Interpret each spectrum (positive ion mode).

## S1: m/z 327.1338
'103.054' '15' [C8H7+], '125.071' '45' [C6H9N2O+], '158.096' '69' [C11H12N+],
'161.071' '22' [C9H9N2O+], '168.080' '17' [C12H10N+], '171.076' '22' [C7H11N2O3+],
'178.074' '12' [C9H10N2O2+•], '179.081' '100' [C9H11N2O2+], '185.107' '20' [C12H13N2+],
'327.134' '75' [C18H19N2O4+ (precursor)]
What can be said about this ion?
C18H19N2O4+; most likely C18H18N2O4 as [M+H]+. No structure assigned. Class: Fluorenes. Confidence 0.79. It comes off at 3.6 min.
Candidates for C18H18N2O4 [M+H]+, with the chance of each: Fmoc-Dap-OH, NCC(NC(=O)OCC1c2ccccc2-c2ccccc21)C(=O)O 32% | NC(CNC(=O)OCC1c2ccccc2-c2ccccc21)C(=O)O 20% | NC(=O)C(CO)NC(=O)OCC1c2ccccc2-c2ccccc21 4% | none of these 44%

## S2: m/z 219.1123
'121.076' '23' [C7H9N2+ loss of C5H6O2], '132.079' '11', '145.076' '11' [C9H9N2+ loss of C3H6O2],
'157.075' '8' [C10H9N2+ loss of C2H6O2], '158.084' '18' [C10H10N2+•], '159.092' '23' [C10H11N2+ loss of C2H4O2],
'173.107' '94' [C11H13N2+ loss of CH2O2], '174.110' '11', '201.102' '100' [C12H13N2O+ loss of H2O],
'202.105' '12'
What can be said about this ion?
C12H15N2O2+; most likely C12H14N2O2 as [M+H]+. No structure assigned. Confidence 0.99. It comes off at 3.7 min.
Candidates for C12H14N2O2 [M+H]+, with the chance of each: [5-[(3,6-dimethylpyrazin-2-yl)methyl]furan-2-yl]methanol, Cc1cnc(C)c(Cc2ccc(CO)o2)n1 6% | [5-[(3,5-dimethylpyrazin-2-yl)methyl]furan-2-yl]methanol, Cc1cnc(Cc2ccc(CO)o2)c(C)n1 5% | none of these 89%

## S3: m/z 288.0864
'170.060' '24' [C11H8NO+], '196.075' '20', '211.063' '31' [C13H9NO2+•],
'212.070' '58', '224.070' '41' [C14H10NO2+ loss of CH2O2 + H2O], '229.072' '47',
'242.081' '27' [C14H12NO3+ loss of CH2O2], '252.065' '75' [C15H10NO3+ loss of 2 H2O], '270.075' '100' [C15H12NO4+ loss of H2O],
'288.086' '79' [C15H14NO5+ (precursor)]
Best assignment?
C15H14NO5+; most likely C15H13NO5 as [M+H]+. No structure assigned. Confidence 0.91. It comes off at 3.8 min.

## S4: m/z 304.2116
'85.030' '65', '127.039' '54' [C6H7O3+], '144.101' '28' [C7H14NO2+],
'145.048' '16', '148.077' '16', '160.078' '19',
'181.050' '100', '193.096' '23', '302.148' '16',
'304.212' '42' [C15H30NO5+ (precursor)]
Which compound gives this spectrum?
Lipid: CAR 8:0;O (C15H29NO5, [M+H]+). It comes off at 3.8 min.

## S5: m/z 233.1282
'131.073' '10' [C9H9N+•], '135.092' '52' [C8H11N2+ loss of C5H6O2], '136.098' '14',
'159.091' '17' [C10H11N2+ loss of C3H6O2], '172.099' '16' [C11H12N2+•], '173.107' '18' [C11H13N2+ loss of C2H4O2],
'187.122' '74' [C12H15N2+ loss of CH2O2], '215.118' '100' [C13H15N2O+ loss of H2O], '216.121' '12',
'233.129' '18' [C13H17N2O2+ (precursor)]
Annotation?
C13H17N2O2+; most likely C13H16N2O2 as [M+H]+. No structure assigned. Confidence 0.96. It comes off at 3.8 min.
Candidates for C13H16N2O2 [M+H]+, with the chance of each: Cc1nc(C)c(Cc2ccc(CO)o2)nc1C (in silico) 12% | 1-(furan-2-yl)-2-(3,5,6-trimethylpyrazin-2-yl)ethanol, Cc1nc(C)c(CC(O)c2ccco2)nc1C 4% | none of these 84%

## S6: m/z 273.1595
'130.066' '29' [C9H8N+], '144.080' '79' [C10H10N+], '156.081' '31' [C11H10N+],
'168.080' '100' [C12H10N+], '169.084' '23', '181.088' '23' [C13H11N+•],
'182.096' '19' [C13H12N+ loss of C3H9NO2], '196.112' '62' [C14H14N+ loss of C2H7NO2], '200.143' '43' [C14H18N+ loss of C2H3NO2],
'256.134' '35'
What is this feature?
C16H21N2O2+; most likely C16H20N2O2 as [M+H]+. No structure assigned. Confidence 0.98. It comes off at 3.9 min.
Candidates for C16H20N2O2 [M+H]+, with the chance of each: CC(C)CC1NC(C(=O)O)Cc2c1[nH]c1ccccc21 25% | CCCCC1NC(C(=O)O)Cc2c1[nH]c1ccccc21 6% | CC(C)=CCc1[nH]c2ccccc2c1CC(N)C(=O)O 4% | none of these 65%

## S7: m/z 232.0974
'106.064' '11' [C7H8N+], '134.059' '19', '143.073' '11' [C10H9N+•],
'144.080' '25', '159.089' '11', '172.076' '34' [C11H10NO+ loss of C2H4O2],
'186.090' '53', '187.094' '11', '197.084' '13' [C13H11NO+•],
'214.086' '100' [C13H12NO2+ loss of H2O]
What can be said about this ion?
The ion is C13H14NO3+. Confidence 0.97. It comes off at 3.9 min.

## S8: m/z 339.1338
'103.055' '24' [C8H7+], '107.049' '13' [C7H7O+], '127.039' '9' [C6H7O3+],
'131.050' '15' [C9H7O+], '173.071' '23' [C10H9N2O+], '190.074' '16' [C10H10N2O2+•],
'191.081' '100' [C10H11N2O2+], '192.083' '16', '337.167' '9',
'339.133' '68' [C19H19N2O4+ (precursor)]
Identity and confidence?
C19H19N2O4+; most likely C19H18N2O4 as [M+H]+. No structure assigned. Confidence 0.92. It comes off at 3.9 min.

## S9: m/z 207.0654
'81.035' '13', '109.028' '100' [C6H5O2+ loss of C5H6O2], '118.063' '9',
'123.055' '20', '125.023' '25' [C6H5O3+ loss of C5H6O], '161.058' '66',
'163.093' '7', '178.083' '7', '189.050' '12',
'205.171' '8'
Identity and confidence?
The ion is C11H11O4+. Confidence 0.98. It comes off at 4.0 min.

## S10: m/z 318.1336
'127.039' '10' [C6H7O3+], '164.071' '5' [C9H10NO2+], '164.107' '11' [C10H14NO+],
'192.102' '100' [C11H14NO2+], '193.105' '9'
What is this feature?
C17H20NO5+; most likely C17H19NO5 as [M+H]+. No structure assigned. Confidence 0.98. It comes off at 4.0 min.

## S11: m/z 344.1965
'113.108' '11' [C6H13N2+], '141.102' '22' [C7H13N2O+], '143.074' '10',
'144.080' '8' [C10H10N+], '158.096' '100' [C11H12N+], '159.098' '14',
'168.080' '14', '170.095' '12', '185.107' '13' [C12H13N2+],
'196.075' '7' [C13H10NO+]
Best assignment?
C19H26N3O3+; most likely C19H25N3O3 as [M+H]+. No structure assigned. Confidence 0.96. It comes off at 4.1 min.
Candidates for C19H25N3O3 [M+H]+, with the chance of each: CCC(C)C(NC(=O)C1Cc2c([nH]c3ccccc23)C(C)N1)C(=O)O (in silico) 11% | CC(C)CC(NC(=O)C1Cc2c([nH]c3ccccc23)C(C)N1)C(=O)O (in silico) 3% | none of these 86%

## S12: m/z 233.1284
'135.091' '24' [C8H11N2+ loss of C5H6O2], '146.096' '13' [C10H12N+ loss of C3H5NO2], '157.075' '9',
'171.092' '11' [C11H11N2+ loss of C2H6O2], '172.099' '40' [C11H12N2+•], '173.106' '15',
'187.124' '50' [C12H15N2+ loss of CH2O2], '215.118' '100' [C13H15N2O+ loss of H2O], '231.113' '14',
'233.130' '11' [C13H17N2O2+ (precursor)]
Identity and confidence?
C13H17N2O2+; most likely C13H16N2O2 as [M+H]+. No structure assigned. Confidence 0.95. It comes off at 4.2 min.
Candidates for C13H16N2O2 [M+H]+, with the chance of each: Cc1nc(C)c(Cc2ccc(CO)o2)nc1C (in silico) 12% | 1-(furan-2-yl)-2-(3,5,6-trimethylpyrazin-2-yl)ethanol, Cc1nc(C)c(CC(O)c2ccco2)nc1C 4% | none of these 84%

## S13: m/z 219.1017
'115.053' '26', '128.062' '28' [C10H8+•], '129.070' '44' [C10H9+ loss of C3H6O3],
'131.049' '24' [C9H7O+ loss of C4H8O2], '131.086' '40' [C10H11+ loss of C3H4O3], '141.069' '40',
'145.066' '44' [C10H9O+ loss of C3H6O2], '158.072' '57' [C11H10O+•], '174.067' '100' [C11H10O2+•],
'189.091' '25' [C12H13O2+ loss of CH2O]
Best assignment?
The ion is C13H15O3+. Confidence 1.00. It comes off at 4.3 min.
Candidates for C13H16O4 [M+H-H2O]+, with the chance of each: COc1cc(C2OCC3COCC32)ccc1O 23% | COc1ccc(C2OCC3COCC32)cc1O 9% | COc1cc(C23COCC2COC3)ccc1O 4% | none of these 64%

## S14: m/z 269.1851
'122.084' '30' [C7H10N2+•], '135.091' '24' [C8H11N2+], '148.099' '25' [C9H12N2+•],
'179.154' '85' [C11H19N2+ loss of C3H6O3], '191.154' '60' [C12H19N2+ loss of C2H6O3], '205.171' '47' [C13H21N2+ loss of CH2O2 + H2O],
'213.123' '100' [C10H17N2O3+ loss of C4H8], '233.164' '84' [C14H21N2O+ loss of 2 H2O], '251.176' '30' [C14H23N2O2+ loss of H2O],
'269.185' '65' [C14H25N2O3+ (precursor)]
Annotation?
C14H25N2O3+; most likely C14H24N2O3 as [M+H]+. No structure assigned. Confidence 0.99. It comes off at 4.3 min.

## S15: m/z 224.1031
'82.065' '8' [C5H8N+], '94.066' '14' [C6H8N+], '110.060' '21' [C6H8NO+],
'132.081' '10' [C9H10N+ loss of CH4N2O3], '134.096' '8' [C9H12N+ loss of CH2N2O3], '138.055' '22' [C7H8NO2+ loss of C3H6N2O],
'148.084' '10', '148.112' '18', '178.098' '100' [C9H12N3O+ loss of CH2O2],
'179.102' '9'
What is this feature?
C10H14N3O3+; most likely C10H13N3O3 as [M+H]+. No structure assigned. Confidence 0.80. It comes off at 4.3 min.

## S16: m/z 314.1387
'117.032' '14', '121.064' '75' [C8H9O+], '145.028' '70' [C9H5O2+],
'149.060' '43' [C9H9O2+], '177.054' '100' [C10H9O3+], '194.090' '13',
'195.093' '14', '312.130' '9', '312.200' '9',
'314.140' '16' [C18H20NO4+ (precursor)]
Identity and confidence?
The ion is C18H20NO4+. Class: Phenols. Confidence 1.00. It comes off at 4.4 min.

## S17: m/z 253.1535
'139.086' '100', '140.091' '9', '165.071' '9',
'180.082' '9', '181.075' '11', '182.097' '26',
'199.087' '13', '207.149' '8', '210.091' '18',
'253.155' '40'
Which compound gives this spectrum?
Unknown. It comes off at 4.5 min.

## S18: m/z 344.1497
'91.056' '6', '117.034' '11' [C8H5O+], '119.049' '7' [C8H7O+],
'145.028' '82' [C9H5O2+], '149.058' '9', '151.075' '25' [C9H11O2+],
'177.054' '100' [C10H9O3+], '178.057' '10', '181.049' '10',
'342.179' '7'
Which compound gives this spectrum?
Formula C19H21NO5, ion [M+H]+. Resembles n-feruloyl-3-methoxytyramine (COc1cc(C=CC(O)=NCCc2ccc(O)c(OC)c2)ccc1O) but not peak for peak; possibly an isomer. It comes off at 4.5 min.

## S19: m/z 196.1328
'112.075' '8', '124.076' '56' [C7H10NO+ loss of C4H8O], '125.071' '20',
'137.071' '12', '139.087' '21', '153.100' '14',
'166.086' '67' [C9H12NO2+ loss of C2H6], '167.094' '54' [C9H13NO2+•], '177.138' '14',
'196.133' '100' [C11H18NO2+ (precursor)]
Best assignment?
The ion is C11H18NO2+. Confidence 0.91. It comes off at 4.6 min.

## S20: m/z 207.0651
'107.050' '14' [C7H7O+], '119.049' '100' [C8H7O+ loss of C3H4O3], '133.065' '58' [C9H9O+ loss of C2H2O3],
'135.044' '25' [C8H7O2+ loss of C3H4O2], '146.036' '12' [C9H6O2+•], '161.059' '93',
'162.066' '8', '164.047' '15' [C9H8O3+•], '165.053' '16',
'207.064' '56' [C11H11O4+ (precursor)]
What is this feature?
C11H11O4+; most likely C11H10O4 as [M+H]+. No structure assigned. Confidence 0.94. It comes off at 4.7 min.

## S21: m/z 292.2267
'107.073' '2', '120.081' '11' [C8H10N+], '163.135' '10' [C11H17N+•],
'176.143' '4' [C12H18N+], '195.149' '4', '230.139' '3',
'246.222' '12' [C17H28N+ loss of CH2O2], '274.216' '62' [C18H28NO+ loss of H2O], '275.221' '9',
'292.227' '100' [C18H30NO2+ (precursor)]
What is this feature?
C18H30NO2+; most likely C18H29NO2 as [M+H]+. No structure assigned. Confidence 0.98. It comes off at 4.7 min.

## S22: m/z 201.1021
'91.055' '66' [C7H7+], '117.059' '20', '118.065' '93' [C8H8N+ loss of C4H5NO],
'119.070' '6', '128.063' '7', '131.073' '6',
'156.078' '6', '158.087' '8', '183.091' '6' [C12H11N2+ loss of H2O],
'201.101' '100' [C12H13N2O+ (precursor)]
Best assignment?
C12H13N2O+; most likely C12H12N2O as [M+H]+. No structure assigned. Confidence 0.93. It comes off at 4.9 min.
Candidates for C12H12N2O [M+H]+, with the chance of each: 4-benzylidene-2-ethyl-1H-imidazol-5-one, CCC1=NC(=Cc2ccccc2)C(=O)N1 34% | 2-benzylidene-5-methyliminopyrrolidin-3-one, CN=C1CC(=O)C(=Cc2ccccc2)N1 12% | 5-benzylidene-2,3-dimethylimidazol-4-one, CC1=NC(=Cc2ccccc2)C(=O)N1C 5% | none of these 49%

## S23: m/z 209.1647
'123.091' '9', '134.084' '18' [C8H10N2+•], '135.092' '14' [C8H11N2+ loss of C4H10O],
'137.071' '60' [C7H9N2O+ loss of C5H12], '138.077' '18', '153.103' '40' [C8H13N2O+ loss of C4H8],
'165.136' '7', '191.155' '26' [C12H19N2+ loss of H2O], '194.141' '40' [C11H18N2O+•],
'209.165' '100' [C12H21N2O+ (precursor)]
What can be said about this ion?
C12H21N2O+; most likely C12H20N2O as [M+H]+. No structure assigned. Confidence 0.77. It comes off at 4.9 min.
Candidates for C12H20N2O [M+H]+, with the chance of each: 5-Isobutyl-2-isopropyl-3-methoxypyrazine, COc1nc(CC(C)C)cnc1C(C)C 22% | 5-sec-Butyl-2-isopropyl-3-methoxypyrazine, CCC(C)c1cnc(C(C)C)c(OC)n1 17% | none of these 61%

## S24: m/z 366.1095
'95.052' '6', '206.081' '14' [C11H12NO3+], '235.086' '8' [C15H11N2O+],
'263.081' '100' [C16H11N2O2+], '264.083' '17', '281.093' '20' [C16H13N2O3+ loss of C3H3NO2],
'282.113' '4' [C17H16NO3+ loss of C2N2O2], '309.085' '11', '337.137' '6',
'338.146' '6'
Identity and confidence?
C19H16N3O5+; most likely C19H15N3O5 as [M+H]+. No structure assigned. Confidence 0.90. It comes off at 4.9 min.
Candidates for C19H15N3O5 [M+H]+, with the chance of each: O=C(O)CNC(=O)c1cc2c([nH]c3ccccc32)c(-c2ccc(CO)o2)n1 (in silico) 18% | none of these 82%

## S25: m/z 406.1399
'206.083' '4', '247.086' '4' [C16H11N2O+], '263.081' '100' [C16H11N2O2+],
'264.085' '17', '281.091' '31' [C16H13N2O3+], '282.097' '5',
'291.077' '7' [C17H11N2O3+], '309.087' '27' [C17H13N2O4+ loss of C5H7NO], '310.091' '4',
'406.139' '5' [C22H20N3O5+ (precursor)]
Best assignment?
C22H20N3O5+; most likely C22H19N3O5 as [M+H]+. No structure assigned. Confidence 0.98. It comes off at 5.0 min.
Candidates for C22H19N3O5 [M+H]+, with the chance of each: O=C(O)C1CCCN1C(=O)c1cc2c([nH]c3ccccc32)c(-c2ccc(CO)o2)n1 (in silico) 21% | none of these 79%

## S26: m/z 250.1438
'82.066' '23' [C5H8N+], '94.066' '19' [C6H8N+], '95.049' '22' [C6H7O+],
'110.062' '37', '113.059' '29' [C6H9O2+], '133.089' '26' [C9H11N+•],
'138.056' '40' [C7H8NO2+], '148.111' '100' [C10H14N+], '176.107' '22' [C11H14NO+ loss of C3H6O2],
'248.128' '24'
Annotation?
The ion is C14H20NO3+. Confidence 0.98. It comes off at 5.2 min.

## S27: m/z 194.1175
'108.044' '27' [C6H6NO+ loss of C5H10O], '120.045' '16' [C7H6NO+ loss of C4H10O], '133.052' '55' [C8H7NO+•],
'134.060' '100' [C8H8NO+ loss of C3H8O], '146.060' '43' [C9H8NO+ loss of C2H8O], '147.068' '37' [C9H9NO+•],
'160.075' '22' [C10H10NO+ loss of CH6O], '161.083' '18' [C10H11NO+•], '176.107' '25' [C11H14NO+ loss of H2O],
'194.118' '24' [C11H16NO2+ (precursor)]
Identity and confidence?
C11H16NO2+; most likely C11H15NO2 as [M+H]+. No structure assigned. Confidence 0.98. It comes off at 5.3 min.

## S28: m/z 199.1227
'80.049' '3', '91.055' '11' [C7H7+], '107.062' '16',
'108.069' '100' [C6H8N2+•], '121.077' '7' [C7H9N2+ loss of C6H6], '156.079' '3',
'157.086' '3', '158.091' '4', '183.089' '4',
'199.123' '53' [C13H15N2+ (precursor)]
Which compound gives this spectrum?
C13H15N2+; most likely C13H14N2 as [M+H]+. No structure assigned. Confidence 0.99. It comes off at 5.4 min.

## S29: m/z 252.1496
'122.082' '4', '123.092' '39' [C7H11N2+], '124.094' '4',
'130.065' '100' [C9H8N+], '131.070' '15', '135.092' '5' [C8H11N2+],
'182.096' '3', '252.150' '3' [C16H18N3+ (precursor)]
Annotation?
C16H18N3+; most likely C16H17N3 as [M+H]+. No structure assigned. Confidence 0.99. It comes off at 5.4 min.

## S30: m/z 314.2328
'85.029' '31' [C4H5O2+], '144.101' '6' [C7H14NO2+], '149.060' '5' [C9H9O2+],
'170.081' '34' [C8H12NO3+], '250.215' '12', '252.196' '12' [C15H26NO2+ loss of C2H6O2],
'268.228' '8', '296.222' '100' [C17H30NO3+ loss of H2O], '297.225' '19',
'314.232' '11' [C17H32NO4+ (precursor)]
Identity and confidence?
The ion is C17H32NO4+. Confidence 0.99. It comes off at 5.4 min.

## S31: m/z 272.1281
'115.054' '37' [C9H7+], '135.044' '60' [C8H7O2+], '143.049' '41' [C10H7O+],
'144.052' '5', '159.043' '9', '171.043' '30' [C11H7O2+],
'173.059' '12', '201.054' '100' [C12H9O3+ (*C(=O)C=CC=Cc1ccc2c(c1)OCO2)], '202.058' '15',
'272.127' '15' [C16H18NO3+ (precursor)]
What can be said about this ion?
Piperyline, C16H17NO3, [M+H]+, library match (level 2). SMILES O=C(C=CC=Cc1ccc2c(c1)OCO2)N1CCCC1. It comes off at 5.6 min.

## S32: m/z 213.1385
'121.076' '17' [C7H9N2+ loss of C7H8], '122.084' '100' [C7H10N2+•], '123.085' '6',
'135.092' '3', '213.138' '30'
Identity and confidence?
C14H17N2+; most likely C14H16N2 as [M+H]+. No structure assigned. Confidence 1.00. It comes off at 5.7 min.
Candidates for C14H16N2 [M+H]+, with the chance of each: 3,5-dimethyl-2-(2-phenylethyl)pyrazine, Cc1cnc(CCc2ccccc2)c(C)n1 9% | 2,5-dimethyl-3-(2-phenylethyl)pyrazine, Cc1cnc(C)c(CCc2ccccc2)n1 (in silico) 3% | none of these 88%

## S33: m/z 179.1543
'107.060' '6' [C6H7N2+ loss of C5H12], '121.076' '21' [C7H9N2+ loss of C4H10], '122.084' '100' [C7H10N2+•],
'123.092' '60' [C7H11N2+ loss of C4H8], '124.095' '7', '135.091' '10' [C8H11N2+ loss of C3H8],
'136.100' '12' [C8H12N2+•], '145.067' '7', '149.022' '6',
'179.154' '34' [C11H19N2+ (precursor)]
Annotation?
C11H19N2+; most likely C11H18N2 as [M+H]+. No structure assigned. Class: Diazines. Confidence 0.99. It comes off at 5.7 min.
Candidates for C11H18N2 [M+H]+, with the chance of each: Cc1cnc(C)c(CCC(C)C)n1 48% | 3,5-dimethyl-2-(3-methylbutyl)pyrazine, Cc1cnc(CCC(C)C)c(C)n1 12% | 5-Isopentyl-2,3-dimethylpyrazine, Cc1ncc(CCC(C)C)nc1C 4% | none of these 36%

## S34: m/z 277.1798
'117.070' '30' [C9H9+], '137.060' '34' [C8H9O2+], '143.049' '9' [C10H7O+],
'145.064' '100' [C10H9O+], '146.068' '9', '162.068' '33' [C10H10O2+•],
'175.075' '6' [C11H11O2+], '177.091' '74' [C11H13O2+], '178.096' '7',
'275.279' '23'
What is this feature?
The ion is C17H25O3+. Confidence 1.00. It comes off at 5.8 min.

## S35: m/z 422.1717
'149.014' '2', '206.086' '4', '263.081' '100' [C16H11N2O2+],
'264.086' '16', '281.091' '32' [C16H13N2O3+], '282.094' '7',
'291.079' '6', '309.086' '21', '310.086' '3',
'422.172' '8' [C23H24N3O5+ (precursor)]
Best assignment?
C23H24N3O5+; most likely C23H23N3O5 as [M+H]+. No structure assigned. Confidence 0.90. It comes off at 5.9 min.
Candidates for C23H23N3O5 [M+H]+, with the chance of each: CC(C)CC(NC(=O)c1cc2c([nH]c3ccccc32)c(-c2ccc(CO)o2)n1)C(=O)O (in silico) 11% | CCC(C)C(NC(=O)c1cc2c([nH]c3ccccc32)c(-c2ccc(CO)o2)n1)C(=O)O (in silico) 8% | none of these 81%

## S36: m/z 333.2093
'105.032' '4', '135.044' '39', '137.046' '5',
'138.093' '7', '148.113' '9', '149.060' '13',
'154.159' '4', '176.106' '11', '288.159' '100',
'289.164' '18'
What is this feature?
Unassigned. It comes off at 6.0 min.

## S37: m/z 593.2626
'286.144' '3', '308.126' '100' [C17H19NNaO3+], '309.129' '19',
'310.133' '3', '326.137' '13' [C17H21NNaO4+], '327.138' '3'
Best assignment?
The ion is C34H38N2NaO6+. Confidence 0.96. It comes off at 6.0 min.

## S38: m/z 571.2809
'135.044' '2', '201.055' '21' [C12H9O3+], '202.058' '2',
'286.144' '100' [C17H20NO3+], '287.147' '19', '288.150' '2'
Annotation?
The ion is C34H39N2O6+. Class: Benzodioxoles. Confidence 1.00. It comes off at 6.0 min.

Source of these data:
Source given for the study: food metagenome
Instrument: maXis
This injection: extract: ethanol-water; method: C18 reverse phase, positive ESI, maXis Impact HD; material: food
Project: GFOP - Food - Plate1-26;28
Keywords: Food, Global FoodOmics, GFOP, Beverage
MassIVE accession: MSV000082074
